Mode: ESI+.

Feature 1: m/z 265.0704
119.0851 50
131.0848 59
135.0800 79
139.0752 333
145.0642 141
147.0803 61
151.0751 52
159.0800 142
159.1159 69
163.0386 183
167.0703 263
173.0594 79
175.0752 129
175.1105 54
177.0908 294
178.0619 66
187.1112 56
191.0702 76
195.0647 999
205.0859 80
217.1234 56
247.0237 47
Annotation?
Best ion formula, uncertain: C13H13O6+. Confidence 0.81. RT 7.7 min.
Annotated peaks: 119.0851: C9H11+ (C4H2O6 lost) | 131.0848: C10H11+ (C3H2O6 lost) | 135.0800: C9H11O+ (C4H2O5 lost) | 145.0642: C10H9O+ (C3H4O5 lost) | 147.0803: C10H11O+ (C3H2O5 lost) | 151.0751: C9H11O2+ (C4H2O4 lost) | 159.0800: C11H11O+ (C2H2O5 lost) | 163.0386: C9H7O3+ (C4H6O3 lost) | 167.0703: C9H11O3+ (C4H2O3 lost) | 173.0594: C11H9O2+ (C2H4O4 lost) | 175.0752: C11H11O2+ (C2H2O4 lost) | 177.0908: C11H13O2+ (C2O4 lost) | 191.0702: C11H11O3+ (C2H2O3 lost) | 195.0647: C10H11O4+ (C3H2O2 lost)

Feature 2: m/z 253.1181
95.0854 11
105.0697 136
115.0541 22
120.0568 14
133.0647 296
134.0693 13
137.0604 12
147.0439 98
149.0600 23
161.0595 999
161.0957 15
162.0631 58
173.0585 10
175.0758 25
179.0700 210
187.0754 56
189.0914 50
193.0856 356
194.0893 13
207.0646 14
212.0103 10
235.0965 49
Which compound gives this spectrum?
Ion formula C12H17N2O4+; adduct and structure open. Confidence 0.98. RT 7.7 min.
Annotated peaks: 105.0697: C8H9+ (C4H8N2O4 lost) | 133.0647: C9H9O+ (C3H8N2O3 lost) | 147.0439: C9H7O2+ (C3H10N2O2 lost) | 161.0595: C10H9O2+ (C2H8N2O2 lost) | 179.0700: C10H11O3+ (C2H6N2O lost) | 193.0856: C11H13O3+ (CH4N2O lost)

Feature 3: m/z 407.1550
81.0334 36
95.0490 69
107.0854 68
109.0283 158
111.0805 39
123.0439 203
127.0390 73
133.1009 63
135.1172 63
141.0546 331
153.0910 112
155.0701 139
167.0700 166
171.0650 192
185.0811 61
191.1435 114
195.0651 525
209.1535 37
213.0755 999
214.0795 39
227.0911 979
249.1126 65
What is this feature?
Ion formula C17H27O11+; adduct and structure open. Confidence 1.00. RT 7.7 min.
Annotated peaks: 95.0490: C6H7O+ | 107.0854: C8H11+ | 109.0283: C6H5O2+ | 123.0439: C7H7O2+ | 127.0390: C6H7O3+ | 133.1009: C10H13+ | 135.1172: C10H15+ | 141.0546: C7H9O3+ | 153.0910: C9H13O2+ | 155.0701: C8H11O3+ | 167.0700: C9H11O3+ | 171.0650: C8H11O4+ | 185.0811: C9H13O4+ | 191.1435: C13H19O+ | 195.0651: C10H11O4+ | 213.0755: C10H13O5+ (C7H14O6 lost) | 227.0911: C11H15O5+ (C6H12O6 lost) | 249.1126: C14H17O4+ (C3H10O7 lost)

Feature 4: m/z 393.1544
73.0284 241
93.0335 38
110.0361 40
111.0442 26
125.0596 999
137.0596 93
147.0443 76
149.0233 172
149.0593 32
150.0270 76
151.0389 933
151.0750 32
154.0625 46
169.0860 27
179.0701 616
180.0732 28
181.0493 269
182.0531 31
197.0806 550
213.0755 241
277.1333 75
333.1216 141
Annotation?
Ion formula C20H25O8+; adduct and structure open. Class: Organooxygen compounds. Confidence 1.00. RT 7.8 min.
Annotated peaks: 73.0284: C3H5O2+ | 125.0596: C7H9O2+ | 137.0596: C8H9O2+ | 147.0443: C9H7O2+ | 149.0233: C8H5O3+ | 151.0389: C8H7O3+ | 179.0701: C10H11O3+ | 181.0493: C9H9O4+ | 197.0806: C10H13O4+ (C10H12O4 lost) | 213.0755: C10H13O5+ (C10H12O3 lost)

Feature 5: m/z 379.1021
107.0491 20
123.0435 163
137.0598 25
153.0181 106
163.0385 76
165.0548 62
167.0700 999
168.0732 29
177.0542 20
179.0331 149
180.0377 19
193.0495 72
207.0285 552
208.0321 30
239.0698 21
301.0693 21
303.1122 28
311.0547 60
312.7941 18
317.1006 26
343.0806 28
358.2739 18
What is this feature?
Likely formula C18H18O9 ([M+H]+, ion C18H19O9+). Confidence 0.96. RT 7.8 min.
Annotated peaks: 123.0435: C7H7O2+ | 153.0181: C7H5O4+ | 163.0385: C9H7O3+ | 165.0548: C9H9O3+ | 167.0700: C9H11O3+ | 179.0331: C9H7O4+ | 193.0495: C10H9O4+ (C8H10O5 lost) | 207.0285: C10H7O5+ (C8H12O4 lost) | 311.0547: C17H11O6+ (CH8O3 lost)

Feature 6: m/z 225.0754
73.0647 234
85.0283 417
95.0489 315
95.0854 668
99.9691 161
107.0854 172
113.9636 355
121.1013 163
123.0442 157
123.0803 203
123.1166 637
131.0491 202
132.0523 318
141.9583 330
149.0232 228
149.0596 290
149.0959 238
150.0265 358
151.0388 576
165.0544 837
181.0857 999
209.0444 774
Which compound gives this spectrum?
Likely formula C11H12O5 ([M+H]+, ion C11H13O5+). Confidence 0.92. RT 7.8 min.
Annotated peaks: 73.0647: C4H9O+ (C7H4O4 lost) | 85.0283: C4H5O2+ (C7H8O3 lost) | 95.0489: C6H7O+ (C5H6O4 lost) | 95.0854: C7H11+ (C4H2O5 lost) | 107.0854: C8H11+ (C3H2O5 lost) | 123.0442: C7H7O2+ (C4H6O3 lost) | 123.0803: C8H11O+ (C3H2O4 lost) | 131.0491: C9H7O+ (C2H6O4 lost) | 149.0232: C8H5O3+ (C3H8O2 lost) | 149.0596: C9H9O2+ (C2H4O3 lost) | 151.0388: C8H7O3+ (C3H6O2 lost) | 165.0544: C9H9O3+ (C2H4O2 lost) | 181.0857: C10H13O3+ (CO2 lost) | 209.0444: C10H9O5+ (CH4 lost)

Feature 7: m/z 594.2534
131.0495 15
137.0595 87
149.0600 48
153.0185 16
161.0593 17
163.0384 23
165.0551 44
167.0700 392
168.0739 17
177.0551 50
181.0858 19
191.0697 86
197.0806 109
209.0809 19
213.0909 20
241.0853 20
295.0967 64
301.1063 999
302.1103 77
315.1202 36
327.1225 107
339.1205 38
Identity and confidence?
Likely formula C29H36O12 ([M+NH4]+, ion C29H40NO12+). Confidence 0.98. RT 7.8 min.
Annotated peaks: 137.0595: C8H9O2+ | 149.0600: C9H9O2+ | 165.0551: C9H9O3+ | 167.0700: C9H11O3+ | 177.0551: C10H9O3+ | 191.0697: C11H11O3+ | 197.0806: C10H13O4+ | 295.0967: C18H15O4+ | 301.1063: C17H17O5+ | 327.1225: C19H19O5+

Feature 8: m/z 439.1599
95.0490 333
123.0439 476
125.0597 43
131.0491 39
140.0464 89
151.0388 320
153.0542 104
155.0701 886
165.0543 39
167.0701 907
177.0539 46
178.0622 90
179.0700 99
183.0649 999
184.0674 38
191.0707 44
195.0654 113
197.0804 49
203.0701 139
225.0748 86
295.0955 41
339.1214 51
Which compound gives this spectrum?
Likely formula C21H26O10 ([M+H]+, ion C21H27O10+). Confidence 0.96. RT 7.9 min.
Annotated peaks: 95.0490: C6H7O+ | 123.0439: C7H7O2+ | 125.0597: C7H9O2+ | 151.0388: C8H7O3+ | 153.0542: C8H9O3+ | 155.0701: C8H11O3+ | 167.0701: C9H11O3+ | 177.0539: C10H9O3+ | 179.0700: C10H11O3+ | 183.0649: C9H11O4+ | 191.0707: C11H11O3+ | 195.0654: C10H11O4+ | 197.0804: C10H13O4+ | 203.0701: C12H11O3+ | 225.0748: C11H13O5+ | 295.0955: C18H15O4+ (C3H12O6 lost) | 339.1214: C20H19O5+ (CH8O5 lost)
Chance of each structure for C21H26O10 [M+H]+: COc1cc(C(O)C(CO)Oc2c(OC)cc(C(=O)CO)cc2OC)cc(OC)c1O (in silico) (0.19) | other (0.81)

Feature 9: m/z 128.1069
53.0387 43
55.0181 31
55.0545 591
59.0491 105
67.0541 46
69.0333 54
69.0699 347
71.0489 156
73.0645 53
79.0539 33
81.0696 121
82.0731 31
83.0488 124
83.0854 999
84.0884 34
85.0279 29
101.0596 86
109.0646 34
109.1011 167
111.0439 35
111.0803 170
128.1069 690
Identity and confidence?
Ion formula C7H14NO+; adduct and structure open. May be an in-source fragment. Confidence 0.99. RT 7.9 min.
Annotated peaks: 53.0387: C4H5+ (C3H9NO lost) | 55.0545: C4H7+ (C3H7NO lost) | 59.0491: C3H7O+ (C4H7N lost) | 67.0541: C5H7+ (C2H7NO lost) | 69.0333: C4H5O+ (C3H9N lost) | 69.0699: C5H9+ (C2H5NO lost) | 71.0489: C4H7O+ (C3H7N lost) | 73.0645: C4H9O+ (C3H5N lost) | 81.0696: C6H9+ (CH5NO lost) | 83.0488: C5H7O+ (C2H7N lost) | 83.0854: C6H11+ (CH3NO lost) | 111.0803: C7H11O+ (NH3 lost) | 128.1069: C7H14NO+ (precursor)

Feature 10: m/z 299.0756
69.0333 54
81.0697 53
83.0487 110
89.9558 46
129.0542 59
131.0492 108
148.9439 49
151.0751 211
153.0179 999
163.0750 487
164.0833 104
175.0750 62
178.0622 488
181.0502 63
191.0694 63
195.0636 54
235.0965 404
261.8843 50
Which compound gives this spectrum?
Best ion formula, uncertain: C13H15O8+. Confidence 0.64. RT 7.9 min.
Annotated peaks: 69.0333: C4H5O+ | 81.0697: C6H9+ | 83.0487: C5H7O+ | 129.0542: C6H9O3+ (C7H6O5 lost) | 131.0492: C9H7O+ (C4H8O7 lost) | 151.0751: C9H11O2+ (C4H4O6 lost) | 153.0179: C7H5O4+ (C6H10O4 lost) | 163.0750: C10H11O2+ (C3H4O6 lost) | 164.0833: C10H12O2+• | 175.0750: C11H11O2+ (C2H4O6 lost) | 178.0622: C10H10O3+• | 181.0502: C9H9O4+ (C4H6O4 lost) | 191.0694: C11H11O3+ (C2H4O5 lost)
Chance of each structure for C13H14O8 [M+H]+: O=C(OC1COC2C(O)COC12)c1cc(O)c(O)c(O)c1 (0.33) | other (0.67)

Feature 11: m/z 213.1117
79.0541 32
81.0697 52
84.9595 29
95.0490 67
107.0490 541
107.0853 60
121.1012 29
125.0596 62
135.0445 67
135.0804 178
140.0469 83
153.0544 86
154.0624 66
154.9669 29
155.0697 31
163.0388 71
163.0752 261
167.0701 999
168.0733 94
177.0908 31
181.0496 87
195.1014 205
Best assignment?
Ion formula C11H17O4+; adduct and structure open. Class: Phenols. Confidence 1.00. RT 7.9 min.
Annotated peaks: 81.0697: C6H9+ (C5H8O4 lost) | 95.0490: C6H7O+ (C5H10O3 lost) | 107.0490: C7H7O+ (C4H10O3 lost) | 107.0853: C8H11+ (C3H6O4 lost) | 125.0596: C7H9O2+ (C4H8O2 lost) | 135.0445: C8H7O2+ (C3H10O2 lost) | 135.0804: C9H11O+ (C2H6O3 lost) | 153.0544: C8H9O3+ (C3H8O lost) | 163.0752: C10H11O2+ (CH6O2 lost) | 167.0701: C9H11O3+ (C2H6O lost) | 195.1014: C11H15O3+ (H2O lost)

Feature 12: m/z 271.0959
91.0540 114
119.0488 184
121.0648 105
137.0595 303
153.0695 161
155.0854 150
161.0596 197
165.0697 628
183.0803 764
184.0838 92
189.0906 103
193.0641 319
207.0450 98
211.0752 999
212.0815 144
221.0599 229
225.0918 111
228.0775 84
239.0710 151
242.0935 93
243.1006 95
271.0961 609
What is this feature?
Ion formula C16H15O4+; adduct and structure open. Class: Stilbenes. Confidence 1.00. RT 7.9 min.
Annotated peaks: 91.0540: C7H7+ (C9H8O4 lost) | 119.0488: C8H7O+ (C8H8O3 lost) | 121.0648: C8H9O+ (C8H6O3 lost) | 137.0595: C8H9O2+ (C8H6O2 lost) | 153.0695: C12H9+ (C4H6O4 lost) | 155.0854: C12H11+ (C4H4O4 lost) | 161.0596: C10H9O2+ (C6H6O2 lost) | 165.0697: C13H9+ (C3H6O4 lost) | 183.0803: C13H11O+ (C3H4O3 lost) | 189.0906: C12H13O2+ (C4H2O2 lost) | 193.0641: C14H9O+ (C2H6O3 lost) | 211.0752: C14H11O2+ (C2H4O2 lost) | 221.0599: C15H9O2+ (CH6O2 lost) | 243.1006: C15H15O3+ (CO lost) | 271.0961: C16H15O4+ (precursor)

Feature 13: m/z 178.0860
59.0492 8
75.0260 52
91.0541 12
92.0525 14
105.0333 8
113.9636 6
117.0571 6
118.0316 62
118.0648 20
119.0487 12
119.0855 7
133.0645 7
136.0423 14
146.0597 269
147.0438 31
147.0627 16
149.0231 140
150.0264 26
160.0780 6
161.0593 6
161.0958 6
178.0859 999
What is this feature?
Ion formula C10H12NO2+; adduct and structure open. Confidence 0.99. RT 7.9 min.
Annotated peaks: 91.0541: C7H7+ (C3H5NO2 lost) | 118.0648: C8H8N+ (C2H4O2 lost) | 119.0487: C8H7O+ (C2H5NO lost) | 146.0597: C9H8NO+ (CH4O lost) | 147.0438: C9H7O2+ (CH5N lost) | 178.0859: C10H12NO2+ (precursor)

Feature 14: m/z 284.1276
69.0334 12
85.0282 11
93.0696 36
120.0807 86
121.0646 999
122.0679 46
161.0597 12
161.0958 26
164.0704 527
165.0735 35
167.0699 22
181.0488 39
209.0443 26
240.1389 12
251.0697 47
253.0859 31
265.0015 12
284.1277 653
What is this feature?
Likely formula C17H17NO3 ([M+H]+, ion C17H18NO3+). Confidence 0.86. RT 8.0 min.
Annotated peaks: 120.0807: C8H10N+ (C9H8O3 lost) | 121.0646: C8H9O+ (C9H9NO2 lost) | 164.0704: C9H10NO2+ (C8H8O lost) | 284.1277: C17H18NO3+ (precursor)

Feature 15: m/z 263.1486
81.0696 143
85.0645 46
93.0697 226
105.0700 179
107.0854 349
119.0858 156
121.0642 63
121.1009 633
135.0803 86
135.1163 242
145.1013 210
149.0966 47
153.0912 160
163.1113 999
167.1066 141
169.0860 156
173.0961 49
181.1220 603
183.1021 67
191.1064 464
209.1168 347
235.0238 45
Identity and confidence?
Likely formula C12H22O6 ([M+H]+, ion C12H23O6+). Confidence 0.98. RT 8.0 min.
Annotated peaks: 81.0696: C6H9+ (C6H14O6 lost) | 85.0645: C5H9O+ (C7H14O5 lost) | 93.0697: C7H9+ (C5H14O6 lost) | 105.0700: C8H9+ (C4H14O6 lost) | 107.0854: C8H11+ (C4H12O6 lost) | 119.0858: C9H11+ (C3H12O6 lost) | 121.0642: C8H9O+ (C4H14O5 lost) | 121.1009: C9H13+ (C3H10O6 lost) | 135.0803: C9H11O+ (C3H12O5 lost) | 135.1163: C10H15+ (C2H8O6 lost) | 145.1013: C11H13+ (CH10O6 lost) | 149.0966: C10H13O+ (C2H10O5 lost) | 153.0912: C9H13O2+ (C3H10O4 lost) | 163.1113: C11H15O+ (CH8O5 lost) | 167.1066: C10H15O2+ (C2H8O4 lost) | 169.0860: C9H13O3+ (C3H10O3 lost) | 173.0961: C12H13O+ (H10O5 lost) | 181.1220: C11H17O2+ (CH6O4 lost) | 183.1021: C10H15O3+ (C2H8O3 lost) | 191.1064: C12H15O2+ (H8O4 lost) | 209.1168: C12H17O3+ (3 H2O lost)

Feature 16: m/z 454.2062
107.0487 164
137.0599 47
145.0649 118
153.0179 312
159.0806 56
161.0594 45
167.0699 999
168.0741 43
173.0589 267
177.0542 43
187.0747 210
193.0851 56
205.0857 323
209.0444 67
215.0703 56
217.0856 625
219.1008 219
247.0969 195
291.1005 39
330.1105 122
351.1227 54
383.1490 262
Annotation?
Likely formula C22H28O9 ([M+NH4]+, ion C22H32NO9+). Confidence 0.95. RT 8.0 min.
Annotated peaks: 107.0487: C7H7O+ | 137.0599: C8H9O2+ | 145.0649: C10H9O+ | 153.0179: C7H5O4+ | 159.0806: C11H11O+ | 161.0594: C10H9O2+ | 167.0699: C9H11O3+ | 173.0589: C11H9O2+ | 177.0542: C10H9O3+ | 187.0747: C12H11O2+ | 193.0851: C11H13O3+ | 205.0857: C12H13O3+ | 209.0444: C10H9O5+ | 215.0703: C13H11O3+ | 217.0856: C13H13O3+ | 219.1008: C13H15O3+ | 247.0969: C14H15O4+ | 351.1227: C21H19O5+ (CH13NO4 lost) | 383.1490: C22H23O6+ (H9NO3 lost)

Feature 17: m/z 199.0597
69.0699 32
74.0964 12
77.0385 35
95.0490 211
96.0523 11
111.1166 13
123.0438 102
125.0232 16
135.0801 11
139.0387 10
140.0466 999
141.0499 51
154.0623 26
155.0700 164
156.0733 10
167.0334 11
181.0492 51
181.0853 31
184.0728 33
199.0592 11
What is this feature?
C9H10O5, seen as [M+H]+. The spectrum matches Syringic acid, COc1cc(C(=O)O)cc(OC)c1O (MSI level 2). Compound class: Benzenoids > Benzene and substituted derivatives. RT 8.0 min.
Annotated peaks: 77.0385: C6H5+ phenyl | 95.0490: C6H7O+ (C3H4O4 lost) | 123.0438: C7H7O2+ (C2H4O3 lost) | 125.0232: C6H5O3+ (C3H6O2 lost) | 139.0387: C7H7O3+ (C2H4O2 lost) | 140.0466: C7H8O3+• | 155.0700: C8H11O3+ (CO2 lost) | 167.0334: C8H7O4+ (CH4O lost) | 181.0492: C9H9O4+ (H2O lost) | 199.0592: C9H11O5+ (precursor)

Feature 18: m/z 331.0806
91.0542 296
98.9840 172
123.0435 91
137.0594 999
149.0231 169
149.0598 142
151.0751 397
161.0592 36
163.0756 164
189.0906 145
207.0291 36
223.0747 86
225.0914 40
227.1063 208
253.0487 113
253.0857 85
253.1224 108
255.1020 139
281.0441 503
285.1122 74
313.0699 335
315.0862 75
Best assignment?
Ion formula C17H15O7+; adduct and structure open. Confidence 0.99. RT 8.0 min.
Annotated peaks: 91.0542: C7H7+ | 123.0435: C7H7O2+ | 137.0594: C8H9O2+ (C9H6O5 lost) | 149.0231: C8H5O3+ (C9H10O4 lost) | 149.0598: C9H9O2+ (C8H6O5 lost) | 151.0751: C9H11O2+ (C8H4O5 lost) | 163.0756: C10H11O2+ (C7H4O5 lost) | 223.0747: C15H11O2+ (C2H4O5 lost) | 225.0914: C15H13O2+ (C2H2O5 lost) | 253.0487: C15H9O4+ (C2H6O3 lost) | 253.0857: C16H13O3+ (CH2O4 lost) | 281.0441: C16H9O5+ (CH6O2 lost) | 313.0699: C17H13O6+ (H2O lost)

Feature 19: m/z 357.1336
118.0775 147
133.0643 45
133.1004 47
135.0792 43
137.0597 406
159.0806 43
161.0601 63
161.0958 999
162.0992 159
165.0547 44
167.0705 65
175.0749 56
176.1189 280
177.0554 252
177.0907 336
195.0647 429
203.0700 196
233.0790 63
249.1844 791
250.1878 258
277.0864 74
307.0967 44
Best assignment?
Ion formula C20H21O6+; adduct and structure open. Confidence 0.94. RT 8.0 min.
Annotated peaks: 118.0775: C9H10+• | 133.0643: C9H9O+ | 133.1004: C10H13+ | 137.0597: C8H9O2+ | 159.0806: C11H11O+ (C9H10O5 lost) | 161.0601: C10H9O2+ (C10H12O4 lost) | 161.0958: C11H13O+ (C9H8O5 lost) | 165.0547: C9H9O3+ (C11H12O3 lost) | 167.0705: C9H11O3+ (C11H10O3 lost) | 175.0749: C11H11O2+ (C9H10O4 lost) | 176.1189: C12H16O+• | 177.0907: C11H13O2+ (C9H8O4 lost) | 195.0647: C10H11O4+ (C10H10O2 lost) | 203.0700: C12H11O3+ (C8H10O3 lost) | 277.0864: C18H13O3+ (C2H8O3 lost) | 307.0967: C19H15O4+ (CH6O2 lost)
Chance of each structure: Pluviatilol, COc1cc(C2OCC3C(c4ccc5c(c4)OCO5)OCC23)ccc1O as [M+H]+ (0.08) | 6-hydroxypinoresinol, COc1cc(C2OCC3C2COC3(O)c2ccc(O)c(OC)c2)ccc1O as [M+H-H2O]+ (0.04) | Balanophonin, COc1cc(C2Oc3c(OC)cc(C=CC=O)cc3C2CO)ccc1O as [M+H]+ (0.04) | other (0.84)

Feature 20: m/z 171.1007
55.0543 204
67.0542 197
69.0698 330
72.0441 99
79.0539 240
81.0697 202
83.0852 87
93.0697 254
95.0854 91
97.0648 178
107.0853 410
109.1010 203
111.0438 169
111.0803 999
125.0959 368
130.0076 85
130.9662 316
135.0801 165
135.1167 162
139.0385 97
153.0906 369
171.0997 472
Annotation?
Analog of 6-[(2Z)-pent-2-en-1-yl]oxan-2-one (CCC=CCC1CCCC(=O)O1); mass difference +1.9793, +O -CH2. Formula C9H14O3, [M+H]+. The link is tentative. RT 8.0 min.
Annotated peaks: 55.0543: C4H7+ (C5H8O3 lost) | 67.0542: C5H7+ (C4H8O3 lost) | 69.0698: C5H9+ (C4H6O3 lost) | 79.0539: C6H7+ (C3H8O3 lost) | 81.0697: C6H9+ (C3H6O3 lost) | 83.0852: C6H11+ (C3H4O3 lost) | 93.0697: C7H9+ (C2H6O3 lost) | 95.0854: C7H11+ (C2H4O3 lost) | 97.0648: C6H9O+ (C3H6O2 lost) | 107.0853: C8H11+ (CH2O2 + H2O lost) | 109.1010: C8H13+ (CH2O3 lost) | 111.0438: C6H7O2+ (C3H8O lost) | 111.0803: C7H11O+ (C2H4O2 lost) | 125.0959: C8H13O+ (CH2O2 lost) | 135.0801: C9H11O+ (2 H2O lost) | 153.0906: C9H13O2+ (H2O lost) | 171.0997: C9H15O3+ (precursor)

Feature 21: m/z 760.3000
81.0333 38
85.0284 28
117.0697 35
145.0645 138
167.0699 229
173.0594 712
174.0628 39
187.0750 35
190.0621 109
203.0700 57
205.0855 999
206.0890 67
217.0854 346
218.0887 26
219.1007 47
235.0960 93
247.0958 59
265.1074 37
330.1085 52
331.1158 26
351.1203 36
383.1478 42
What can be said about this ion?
C34H46O18, seen as [M+NH4]+. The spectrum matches Eleutheroside E, COc1cc(C2OCC3C(c4cc(OC)c(OC5OC(CO)C(O)C(O)C5O)c(OC)c4)OCC23)cc(OC)c1OC1OC(CO)C(O)C(O)C1O (MSI level 2). Stereochemistry is not determined. RT 8.0 min.
Annotated peaks: 167.0699: C9H11O3+ | 173.0594: C11H9O2+ | 190.0621: C11H10O3+• | 203.0700: C12H11O3+ | 205.0855: C12H13O3+ | 217.0854: C13H13O3+ | 219.1007: C13H15O3+ | 235.0960: C13H15O4+ | 247.0958: C14H15O4+ | 265.1074: C14H17O5+ | 331.1158: C18H19O6+ | 383.1478: C22H23O6+

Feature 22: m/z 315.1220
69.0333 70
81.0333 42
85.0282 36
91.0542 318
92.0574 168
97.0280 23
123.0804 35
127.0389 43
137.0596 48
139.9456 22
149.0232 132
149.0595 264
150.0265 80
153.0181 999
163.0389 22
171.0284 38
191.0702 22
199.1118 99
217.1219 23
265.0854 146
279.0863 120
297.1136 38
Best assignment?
Likely formula C18H18O5 ([M+H]+, ion C18H19O5+). Confidence 0.83. RT 8.1 min.
Annotated peaks: 69.0333: C4H5O+ | 81.0333: C5H5O+ | 91.0542: C7H7+ | 127.0389: C6H7O3+ (C12H12O2 lost) | 137.0596: C8H9O2+ (C10H10O3 lost) | 149.0232: C8H5O3+ (C10H14O2 lost) | 149.0595: C9H9O2+ (C9H10O3 lost) | 153.0181: C7H5O4+ (C11H14O lost) | 199.1118: C14H15O+ (C4H4O4 lost) | 265.0854: C17H13O3+ (CH6O2 lost)

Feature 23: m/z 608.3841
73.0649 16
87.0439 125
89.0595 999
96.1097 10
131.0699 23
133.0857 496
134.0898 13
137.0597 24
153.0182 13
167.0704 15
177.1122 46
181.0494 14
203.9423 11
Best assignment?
[M+NH4]+ of C26H54O14. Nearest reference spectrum HO-PEG13-OH, OCCOCCOCCOCCOCCOCCOCCOCCOCCOCCOCCOCCOCCO; the fit is partial, so an isomer is as likely. RT 8.1 min.
Annotated peaks: 73.0649: C4H9O+ | 87.0439: C4H7O2+ | 89.0595: C4H9O2+ | 133.0857: C6H13O3+ | 177.1122: C8H17O4+

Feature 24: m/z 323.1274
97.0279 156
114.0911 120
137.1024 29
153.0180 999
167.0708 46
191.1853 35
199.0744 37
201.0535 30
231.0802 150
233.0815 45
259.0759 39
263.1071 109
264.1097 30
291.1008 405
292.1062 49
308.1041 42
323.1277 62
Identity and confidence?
Ion formula C20H19O4+; adduct and structure open. Confidence 0.99. RT 8.1 min.
Annotated peaks: 97.0279: C5H5O2+ | 153.0180: C7H5O4+ (C13H14 lost) | 167.0708: C9H11O3+ (C11H8O lost) | 231.0802: C17H11O+ (C3H8O3 lost) | 263.1071: C18H15O2+ (C2H4O2 lost) | 291.1008: C19H15O3+ (CH4O lost) | 323.1277: C20H19O4+ (precursor)

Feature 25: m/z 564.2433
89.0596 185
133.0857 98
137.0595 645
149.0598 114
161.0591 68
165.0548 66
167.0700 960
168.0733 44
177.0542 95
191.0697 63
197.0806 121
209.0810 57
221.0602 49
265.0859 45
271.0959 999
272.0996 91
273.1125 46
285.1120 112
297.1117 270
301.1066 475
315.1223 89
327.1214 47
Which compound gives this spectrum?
Likely formula C28H34O11 ([M+NH4]+, ion C28H38NO11+). Confidence 0.98. RT 8.1 min.
Annotated peaks: 89.0596: C4H9O2+ | 133.0857: C6H13O3+ | 137.0595: C8H9O2+ | 149.0598: C9H9O2+ | 161.0591: C10H9O2+ | 165.0548: C9H9O3+ | 167.0700: C9H11O3+ | 177.0542: C10H9O3+ | 191.0697: C11H11O3+ | 197.0806: C10H13O4+ | 209.0810: C11H13O4+ | 221.0602: C15H9O2+ | 265.0859: C17H13O3+ | 271.0959: C16H15O4+ | 273.1125: C16H17O4+ | 285.1120: C17H17O4+ | 297.1117: C18H17O4+ | 301.1066: C17H17O5+ | 315.1223: C18H19O5+ | 327.1214: C19H19O5+

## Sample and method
The study covers: Bacteria, Fungi
MS platform: Q Exactive Plus
Preparation in this study: Wood shavings (20 mg) extracted in 50/50 methanol/water overnight; swabs extracted in ethanol; dried and reconstituted in 5% acetonitrile/water with 0.1% formic acid; reverse phase LC-MS/MS on Q Exactive Plus.
This injection: method: reverse phase LC-MS/MS, Q Exactive Plus; extract: 50% methanol soak; material: wood shavings extract
Title: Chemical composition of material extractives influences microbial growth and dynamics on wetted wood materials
Keywords: metabolomics, built environment, wood
MassIVE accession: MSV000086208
